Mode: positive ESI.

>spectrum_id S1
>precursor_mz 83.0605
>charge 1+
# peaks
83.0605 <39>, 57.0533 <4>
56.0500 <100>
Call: Likely formula C4H6N2 ([M+H]+, ion C4H7N2+). Confidence 0.95. tR 343 s.
Peaks: 83.0605 = precursor; 56.0500 = C3H6N+ (loss of HCN)
Candidates for C4H6N2 [M+H]+, with the chance of each: 39% Fomepizole, Cc1cn[nH]c1; 9% 4-methylimidazole, Cc1cnc[nH]1; 52% none of these

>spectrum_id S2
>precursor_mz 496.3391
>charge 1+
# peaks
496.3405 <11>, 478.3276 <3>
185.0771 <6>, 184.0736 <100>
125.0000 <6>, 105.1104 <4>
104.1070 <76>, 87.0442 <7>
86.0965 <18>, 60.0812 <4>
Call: lysophosphatidylcholine; LPC 16:0; C24H50NO7P; [M+H]+. The spectrum gives chain length, not branching or attachment site. tR 341 s.
Peaks: 496.3405 = precursor; 184.0736 = C5H15NO4P+; 125.0000 = C2H6O4P+; 104.1070 = C5H14NO+; 87.0442 = C4H7O2+; 86.0965 = C5H12N+; 60.0812 = C3H10N+

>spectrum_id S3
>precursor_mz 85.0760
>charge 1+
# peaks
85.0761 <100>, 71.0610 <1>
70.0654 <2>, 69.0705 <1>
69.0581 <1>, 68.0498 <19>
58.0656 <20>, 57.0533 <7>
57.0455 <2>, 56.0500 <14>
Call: The ion is C4H9N2+. Confidence 0.92. tR 363 s.
Peaks: 85.0761 = precursor; 68.0498 = C4H6N+ (loss of NH3); 58.0656 = C3H8N+ (loss of HCN); 57.0455 = C2H5N2+ (loss of C2H4); 56.0500 = C3H6N+ (loss of CH3N)

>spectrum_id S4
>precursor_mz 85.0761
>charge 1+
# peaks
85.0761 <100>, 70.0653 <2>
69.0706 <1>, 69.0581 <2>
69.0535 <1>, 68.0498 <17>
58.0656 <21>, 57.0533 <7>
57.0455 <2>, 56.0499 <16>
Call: The ion is C4H9N2+. Confidence 0.92. tR 353 s.
Peaks: 85.0761 = precursor; 68.0498 = C4H6N+ (loss of NH3); 58.0656 = C3H8N+ (loss of HCN); 57.0455 = C2H5N2+ (loss of C2H4); 56.0499 = C3H6N+ (loss of CH3N)

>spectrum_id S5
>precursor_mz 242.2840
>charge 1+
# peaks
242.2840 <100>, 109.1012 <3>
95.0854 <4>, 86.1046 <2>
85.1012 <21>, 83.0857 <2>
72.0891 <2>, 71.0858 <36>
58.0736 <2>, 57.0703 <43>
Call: The ion is C16H36N+. Likely class: Organonitrogen compounds. Confidence 1.00. tR 317 s.
Peaks: 242.2840 = precursor; 85.1012 = C6H13+ (loss of C10H23N); 71.0858 = C5H11+ (loss of C11H25N); 57.0703 = C4H9+ (loss of C12H27N)

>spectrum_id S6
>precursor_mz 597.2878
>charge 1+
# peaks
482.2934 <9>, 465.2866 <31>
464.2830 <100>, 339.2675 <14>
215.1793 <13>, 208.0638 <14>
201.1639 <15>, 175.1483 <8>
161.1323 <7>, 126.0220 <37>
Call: [M+NH4]+ of C26H45NO9S2: Taurochenodeoxycholic acid 3-sulfate, CC(CCC(=O)NCCS(=O)(=O)O)C1CCC2C3C(O)CC4CC(OS(=O)(=O)O)CCC4(C)C3CCC12C, or an isomer much like it. Confidence 0.91. tR 318 s.
Peaks: 464.2830 = C22H42NO9+ (loss of C4H7NS2); 339.2675 = C24H35O+; 215.1793 = C16H23+; 208.0638 = C7H14NO4S+; 201.1639 = C15H21+; 175.1483 = C13H19+; 161.1323 = C12H17+; 126.0220 = C2H8NO3S+
Candidates for C26H45NO9S2 [M+NH4]+, with the chance of each: 38% Taurochenodeoxycholic acid 3-sulfate, CC(CCC(=O)NCCS(=O)(=O)O)C1CCC2C3C(O)CC4CC(OS(=O)(=O)O)CCC4(C)C3CCC12C; 12% Taurochenodeoxycholic acid 7-sulfate, CC(CCC(=O)NCCS(=O)(=O)O)C1CCC2C3C(OS(=O)(=O)O)CC4CC(O)CCC4(C)C3CCC12C; 9% taurodeoxycholic acid 3-sulfate, CC(CCC(=O)NCCS(=O)(=O)O)C1CCC2C3CCC4CC(OS(=O)(=O)O)CCC4(C)C3CC(O)C12C; 41% none of these

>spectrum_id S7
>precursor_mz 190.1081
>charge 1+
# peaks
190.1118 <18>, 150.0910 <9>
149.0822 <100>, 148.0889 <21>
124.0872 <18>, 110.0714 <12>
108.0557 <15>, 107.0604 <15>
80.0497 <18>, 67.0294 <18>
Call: The ion is C9H12N5+. Confidence 0.99. tR 352 s.
Peaks: 149.0822 = C7H9N4+ (loss of C2H3N); 124.0872 = C6H10N3+ (loss of C3H2N2); 110.0714 = C5H8N3+ (loss of C4H4N2); 108.0557 = C5H6N3+ (loss of C4H6N2); 107.0604 = C6H7N2+ (loss of C3H5N3); 80.0497 = C5H6N+ (loss of C4H6N4); 67.0294 = C3H3N2+ (loss of C6H9N3)

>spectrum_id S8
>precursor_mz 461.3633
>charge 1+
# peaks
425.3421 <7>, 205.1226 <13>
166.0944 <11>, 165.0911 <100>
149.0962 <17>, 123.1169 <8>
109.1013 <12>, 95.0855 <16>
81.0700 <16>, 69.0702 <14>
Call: The ion is C29H49O4+. Confidence 1.00. tR 318 s.
Peaks: 425.3421 = C29H45O2+ (loss of 2 H2O); 205.1226 = C13H17O2+; 165.0911 = C10H13O2+; 149.0962 = C10H13O+; 123.1169 = C9H15+; 109.1013 = C8H13+; 95.0855 = C7H11+; 81.0700 = C6H9+; 69.0702 = C5H9+

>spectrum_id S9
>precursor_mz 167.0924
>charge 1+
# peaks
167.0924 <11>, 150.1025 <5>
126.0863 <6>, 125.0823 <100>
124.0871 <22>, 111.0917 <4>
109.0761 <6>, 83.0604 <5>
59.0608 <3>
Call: Likely formula C7H10N4O ([M+H]+, ion C7H11N4O+). Likely class: Organonitrogen compounds. Confidence 0.95. tR 352 s.
Peaks: 167.0924 = precursor; 125.0823 = C5H9N4+ (loss of C2H2O); 124.0871 = C6H10N3+ (loss of HNCO); 109.0761 = C6H9N2+ (loss of CH2N2O); 83.0604 = C4H7N2+ (loss of C3H4N2O)
Candidates for C7H10N4O [M+H]+, with the chance of each: 6% CC(=O)Nc1nc(C)nc(C)n1 (in silico); 5% CC(=O)Nc1nnc(C)c(C)n1 (in silico); 4% N-[6-(methylamino)pyrimidin-4-yl]acetamide, CNc1cc(NC(C)=O)ncn1; 85% none of these

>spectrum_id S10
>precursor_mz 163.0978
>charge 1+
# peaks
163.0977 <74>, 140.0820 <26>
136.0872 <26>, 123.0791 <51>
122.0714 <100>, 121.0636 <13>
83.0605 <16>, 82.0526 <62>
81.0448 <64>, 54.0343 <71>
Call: The ion is C8H11N4+. Confidence 1.00. tR 351 s.
Peaks: 163.0977 = precursor; 136.0872 = C7H10N3+ (loss of HCN); 123.0791 = C6H9N3+•; 122.0714 = C6H8N3+ (loss of C2H3N); 121.0636 = C6H7N3+•; 83.0605 = C4H7N2+ (loss of C4H4N2); 81.0448 = C4H5N2+ (loss of C4H6N2); 54.0343 = C3H4N+ (loss of C5H7N3)

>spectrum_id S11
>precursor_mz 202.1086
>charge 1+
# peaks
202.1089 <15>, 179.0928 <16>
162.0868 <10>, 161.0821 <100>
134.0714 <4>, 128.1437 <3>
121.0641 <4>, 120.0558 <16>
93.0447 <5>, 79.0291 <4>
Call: The ion is C10H12N5+. Confidence 0.99. tR 357 s.
Peaks: 202.1089 = precursor; 161.0821 = C8H9N4+ (loss of C2H3N); 134.0714 = C7H8N3+ (loss of C3H4N2); 120.0558 = C6H6N3+ (loss of C4H6N2); 93.0447 = C5H5N2+ (loss of C5H7N3)

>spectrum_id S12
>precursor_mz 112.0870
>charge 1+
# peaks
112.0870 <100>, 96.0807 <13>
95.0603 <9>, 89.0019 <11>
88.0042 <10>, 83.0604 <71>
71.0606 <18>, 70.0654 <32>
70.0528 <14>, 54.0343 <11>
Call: Likely formula C5H9N3 ([M+H]+, ion C5H10N3+). Confidence 0.92. tR 362 s.
Peaks: 112.0870 = precursor; 95.0603 = C5H7N2+ (loss of NH3); 83.0604 = C4H7N2+ (loss of CH3N); 71.0606 = C3H7N2+ (loss of C2H3N); 70.0654 = C4H8N+ (loss of CH2N2); 54.0343 = C3H4N+ (loss of C2H6N2)

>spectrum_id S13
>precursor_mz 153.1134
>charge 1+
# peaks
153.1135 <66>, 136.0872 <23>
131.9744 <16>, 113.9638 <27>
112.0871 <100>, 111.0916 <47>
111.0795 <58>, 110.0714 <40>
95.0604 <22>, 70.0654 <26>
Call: The ion is C7H13N4+. Confidence 1.00. tR 339 s.
Peaks: 153.1135 = precursor; 136.0872 = C7H10N3+ (loss of NH3); 112.0871 = C5H10N3+ (loss of C2H3N); 111.0916 = C6H11N2+ (loss of CH2N2); 110.0714 = C5H8N3+ (loss of C2H5N); 95.0604 = C5H7N2+ (loss of C2H6N2); 70.0654 = C4H8N+ (loss of C3H5N3)

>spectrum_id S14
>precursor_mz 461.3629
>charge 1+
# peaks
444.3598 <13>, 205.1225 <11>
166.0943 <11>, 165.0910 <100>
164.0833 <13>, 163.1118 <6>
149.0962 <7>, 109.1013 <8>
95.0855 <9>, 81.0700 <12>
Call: The ion is C29H49O4+. Likely class: Prenol lipids. Confidence 1.00. tR 343 s.
Peaks: 444.3598 = C29H48O3+•; 205.1225 = C13H17O2+; 165.0910 = C10H13O2+; 164.0833 = C10H12O2+•; 163.1118 = C11H15O+; 149.0962 = C10H13O+; 109.1013 = C8H13+; 95.0855 = C7H11+; 81.0700 = C6H9+

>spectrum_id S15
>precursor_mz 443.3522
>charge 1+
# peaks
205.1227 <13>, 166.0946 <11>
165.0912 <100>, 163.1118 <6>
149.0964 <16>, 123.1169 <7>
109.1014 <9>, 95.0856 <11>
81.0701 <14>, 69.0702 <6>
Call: The ion is C29H47O3+. Likely class: Prenol lipids. Confidence 1.00. tR 332 s.
Peaks: 205.1227 = C13H17O2+; 165.0912 = C10H13O2+; 163.1118 = C11H15O+; 149.0964 = C10H13O+; 123.1169 = C9H15+; 109.1014 = C8H13+; 95.0856 = C7H11+; 81.0701 = C6H9+; 69.0702 = C5H9+
Candidates, with the chance of each: 14% 13'-carboxy-alpha-tocopherol, Cc1c(C)c2c(c(C)c1O)CCC(C)(CCCC(C)CCCC(C)CCCC(C)C(=O)O)O2 as [M+H-H2O]+; 13% CC(C)=CCCC(C)=CCCC(C)=CCCC(C)(O)CCc1c(C)c(O)c(C)c(C)c1O as [M+H]+; 73% none of these

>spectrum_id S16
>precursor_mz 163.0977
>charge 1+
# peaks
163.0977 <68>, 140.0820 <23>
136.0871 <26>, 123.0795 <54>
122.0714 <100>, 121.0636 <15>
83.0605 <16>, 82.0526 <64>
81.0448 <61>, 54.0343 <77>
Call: The ion is C8H11N4+. Confidence 1.00. tR 361 s.
Peaks: 163.0977 = precursor; 136.0871 = C7H10N3+ (loss of HCN); 123.0795 = C6H9N3+•; 122.0714 = C6H8N3+ (loss of C2H3N); 121.0636 = C6H7N3+•; 83.0605 = C4H7N2+ (loss of C4H4N2); 81.0448 = C4H5N2+ (loss of C4H6N2); 54.0343 = C3H4N+ (loss of C5H7N3)

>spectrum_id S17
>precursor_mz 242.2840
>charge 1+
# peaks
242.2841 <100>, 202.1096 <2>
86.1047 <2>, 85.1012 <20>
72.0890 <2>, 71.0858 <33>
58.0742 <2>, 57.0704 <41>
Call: The ion is C16H36N+. Confidence 1.00. tR 339 s.
Peaks: 242.2841 = precursor; 85.1012 = C6H13+ (loss of C10H23N); 71.0858 = C5H11+ (loss of C11H25N); 57.0704 = C4H9+ (loss of C12H27N)

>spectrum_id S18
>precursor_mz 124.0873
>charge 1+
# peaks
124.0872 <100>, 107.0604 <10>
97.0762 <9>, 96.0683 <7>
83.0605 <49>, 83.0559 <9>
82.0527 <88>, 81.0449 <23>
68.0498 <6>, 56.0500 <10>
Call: The ion is C6H10N3+. Confidence 1.00. tR 345 s.
Peaks: 124.0872 = precursor; 107.0604 = C6H7N2+ (loss of NH3); 97.0762 = C5H9N2+ (loss of HCN); 83.0605 = C4H7N2+ (loss of C2H3N); 81.0449 = C4H5N2+ (loss of C2H5N); 68.0498 = C4H6N+ (loss of C2H4N2); 56.0500 = C3H6N+ (loss of C3H4N2)

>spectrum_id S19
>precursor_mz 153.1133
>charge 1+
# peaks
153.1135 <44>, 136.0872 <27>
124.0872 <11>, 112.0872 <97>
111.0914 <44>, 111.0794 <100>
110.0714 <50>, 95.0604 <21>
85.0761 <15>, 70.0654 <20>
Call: The ion is C7H13N4+. Confidence 1.00. tR 349 s.
Peaks: 153.1135 = precursor; 136.0872 = C7H10N3+ (loss of NH3); 124.0872 = C6H10N3+ (loss of CH3N); 112.0872 = C5H10N3+ (loss of C2H3N); 111.0914 = C6H11N2+ (loss of CH2N2); 110.0714 = C5H8N3+ (loss of C2H5N); 95.0604 = C5H7N2+ (loss of C2H6N2); 85.0761 = C4H9N2+ (loss of C3H4N2); 70.0654 = C4H8N+ (loss of C3H5N3)

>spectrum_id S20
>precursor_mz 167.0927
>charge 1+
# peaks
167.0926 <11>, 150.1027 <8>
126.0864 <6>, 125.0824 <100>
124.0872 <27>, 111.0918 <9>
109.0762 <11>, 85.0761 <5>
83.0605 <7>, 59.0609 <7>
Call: Likely formula C7H10N4O ([M+H]+, ion C7H11N4O+). Confidence 0.93. tR 341 s.
Peaks: 167.0926 = precursor; 125.0824 = C5H9N4+ (loss of C2H2O); 124.0872 = C6H10N3+ (loss of HNCO); 111.0918 = C6H11N2+ (loss of CN2O); 109.0762 = C6H9N2+ (loss of CH2N2O); 85.0761 = C4H9N2+ (loss of C3H2N2O); 83.0605 = C4H7N2+ (loss of C3H4N2O); 59.0609 = C2H7N2+ (loss of C5H4N2O)
Candidates for C7H10N4O [M+H]+, with the chance of each: 6% CC(=O)Nc1nc(C)nc(C)n1 (in silico); 5% CC(=O)Nc1nnc(C)c(C)n1 (in silico); 4% N-[6-(methylamino)pyrimidin-4-yl]acetamide, CNc1cc(NC(C)=O)ncn1; 85% none of these

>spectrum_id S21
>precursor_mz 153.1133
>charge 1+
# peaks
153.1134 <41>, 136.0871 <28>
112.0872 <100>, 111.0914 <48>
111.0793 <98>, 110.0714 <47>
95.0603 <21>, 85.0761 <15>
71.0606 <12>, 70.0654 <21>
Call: The ion is C7H13N4+. Confidence 1.00. tR 370 s.
Peaks: 153.1134 = precursor; 136.0871 = C7H10N3+ (loss of NH3); 112.0872 = C5H10N3+ (loss of C2H3N); 111.0914 = C6H11N2+ (loss of CH2N2); 110.0714 = C5H8N3+ (loss of C2H5N); 95.0603 = C5H7N2+ (loss of C2H6N2); 85.0761 = C4H9N2+ (loss of C3H4N2); 71.0606 = C3H7N2+ (loss of C4H6N2); 70.0654 = C4H8N+ (loss of C3H5N3)

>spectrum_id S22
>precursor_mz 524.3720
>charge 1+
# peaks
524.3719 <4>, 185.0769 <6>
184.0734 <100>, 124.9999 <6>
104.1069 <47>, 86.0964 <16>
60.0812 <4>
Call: [M+H]+ of LPC 18:0, C26H54NO7P (rule-based lipid annotation). Branching and the place of the chain on the backbone are not determined. tR 326 s.
Peaks: 524.3719 = precursor; 184.0734 = C5H15NO4P+; 124.9999 = C2H6O4P+; 104.1069 = C5H14NO+; 86.0964 = C5H12N+

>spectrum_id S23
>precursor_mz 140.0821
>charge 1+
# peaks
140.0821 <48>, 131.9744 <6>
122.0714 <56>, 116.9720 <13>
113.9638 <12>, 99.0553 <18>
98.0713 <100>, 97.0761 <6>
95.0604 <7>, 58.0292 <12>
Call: The ion is C6H10N3O+. Confidence 0.99. tR 349 s.
Peaks: 140.0821 = precursor; 122.0714 = C6H8N3+ (loss of H2O); 99.0553 = C4H7N2O+ (loss of C2H3N); 98.0713 = C4H8N3+ (loss of C2H2O); 97.0761 = C5H9N2+ (loss of HNCO); 95.0604 = C5H7N2+ (loss of CH3NO); 58.0292 = C2H4NO+ (loss of C4H6N2)

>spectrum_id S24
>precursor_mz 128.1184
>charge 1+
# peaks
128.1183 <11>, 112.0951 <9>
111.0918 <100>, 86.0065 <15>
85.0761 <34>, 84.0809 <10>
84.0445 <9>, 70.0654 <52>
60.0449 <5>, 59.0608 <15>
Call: Likely formula C6H13N3 ([M+H]+, ion C6H14N3+). Confidence 0.80. tR 335 s.
Peaks: 128.1183 = precursor; 111.0918 = C6H11N2+ (loss of NH3); 85.0761 = C4H9N2+ (loss of C2H5N); 84.0809 = C5H10N+ (loss of CH4N2); 70.0654 = C4H8N+ (loss of C2H6N2); 59.0608 = C2H7N2+ (loss of C4H7N)

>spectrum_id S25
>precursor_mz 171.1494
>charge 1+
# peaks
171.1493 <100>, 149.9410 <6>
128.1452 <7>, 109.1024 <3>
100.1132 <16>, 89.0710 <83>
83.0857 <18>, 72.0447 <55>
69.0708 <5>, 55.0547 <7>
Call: Likely formula C9H18N2O ([M+H]+, ion C9H19N2O+). Confidence 0.91. tR 322 s.
Peaks: 171.1493 = precursor; 89.0710 = C3H9N2O+ (loss of C6H10); 83.0857 = C6H11+ (loss of C3H8N2O); 72.0447 = C3H6NO+ (loss of C6H13N); 69.0708 = C5H9+ (loss of C4H10N2O); 55.0547 = C4H7+ (loss of C5H12N2O)
Candidates for C9H18N2O [M+H]+, with the chance of each: 41% 3-Cyclohexyl-1,1-dimethylurea, CN(C)C(=O)NC1CCCCC1; 59% none of these

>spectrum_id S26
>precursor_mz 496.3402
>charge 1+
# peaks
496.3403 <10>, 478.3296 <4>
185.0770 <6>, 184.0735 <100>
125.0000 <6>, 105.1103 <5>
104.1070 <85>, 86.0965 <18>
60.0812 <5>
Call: lysophosphatidylcholine; LPC 16:0; C24H50NO7P; [M+H]+. Branching and the place of the chain on the backbone are not determined. tR 320 s.
Peaks: 496.3403 = precursor; 184.0735 = C5H15NO4P+; 125.0000 = C2H6O4P+; 104.1070 = C5H14NO+; 86.0965 = C5H12N+; 60.0812 = C3H10N+

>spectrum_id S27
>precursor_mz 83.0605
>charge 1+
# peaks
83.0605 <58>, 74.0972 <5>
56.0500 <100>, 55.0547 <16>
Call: Likely formula C4H6N2 ([M+H]+, ion C4H7N2+). Confidence 0.95. tR 321 s.
Peaks: 83.0605 = precursor; 56.0500 = C3H6N+ (loss of HCN)
Candidates for C4H6N2 [M+H]+, with the chance of each: 48% Fomepizole, Cc1cn[nH]c1; 6% 4-methylimidazole, Cc1cnc[nH]1; 46% none of these

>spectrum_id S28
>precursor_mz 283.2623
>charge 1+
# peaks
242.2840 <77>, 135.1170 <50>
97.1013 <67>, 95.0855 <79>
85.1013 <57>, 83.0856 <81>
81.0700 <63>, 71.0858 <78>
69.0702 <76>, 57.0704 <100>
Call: C18H34O2, [M+H]+: FA 18:1 or an isomer (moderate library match). tR 340 s.
Peaks: 135.1170 = C10H15+ (loss of C8H20O2); 97.1013 = C7H13+ (loss of C11H22O2); 95.0855 = C7H11+ (loss of C11H24O2); 85.1013 = C6H13+ (loss of C12H22O2); 83.0856 = C6H11+; 81.0700 = C6H9+; 71.0858 = C5H11+; 69.0702 = C5H9+; 57.0704 = C4H9+

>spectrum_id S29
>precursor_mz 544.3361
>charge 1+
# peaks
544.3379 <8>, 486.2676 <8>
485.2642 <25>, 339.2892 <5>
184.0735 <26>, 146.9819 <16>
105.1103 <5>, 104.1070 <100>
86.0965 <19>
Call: [M+Na]+ of LPC 18:1, C26H52NO7P; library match, given at the level the spectrum supports. tR 316 s.
Peaks: 544.3379 = precursor; 485.2642 = C23H43NaO7P+ (loss of C3H9N); 146.9819 = C2H5NaO4P+; 104.1070 = C5H14NO+; 86.0965 = C5H12N+

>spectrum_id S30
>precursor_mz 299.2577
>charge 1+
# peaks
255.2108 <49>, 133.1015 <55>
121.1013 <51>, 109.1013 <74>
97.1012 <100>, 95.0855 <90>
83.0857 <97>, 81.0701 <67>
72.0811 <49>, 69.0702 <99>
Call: The ion is C18H35O3+. Confidence 1.00. tR 320 s.
Peaks: 133.1015 = C10H13+ (loss of C8H22O3); 121.1013 = C9H13+ (loss of C9H22O3); 109.1013 = C8H13+ (loss of C10H22O3); 97.1012 = C7H13+; 95.0855 = C7H11+; 83.0857 = C6H11+; 81.0701 = C6H9+; 69.0702 = C5H9+

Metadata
Source: Mus musculus
Instrument: Q-Exactive
Preparation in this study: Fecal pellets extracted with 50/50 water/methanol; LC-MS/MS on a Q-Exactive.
Run details: time: collection 2; dose: 8 weeks; treatment: intermittent hypoxia (IHH); extract: 50/50 water/methanol; material: feces; genotype: LDLR knockout; cage: 1; setting: In chamber; medium: high-fat diet; latitude and longitude as deposited: 32.84 N, 117.26 W
Title: Mouse Fecal Metabolites
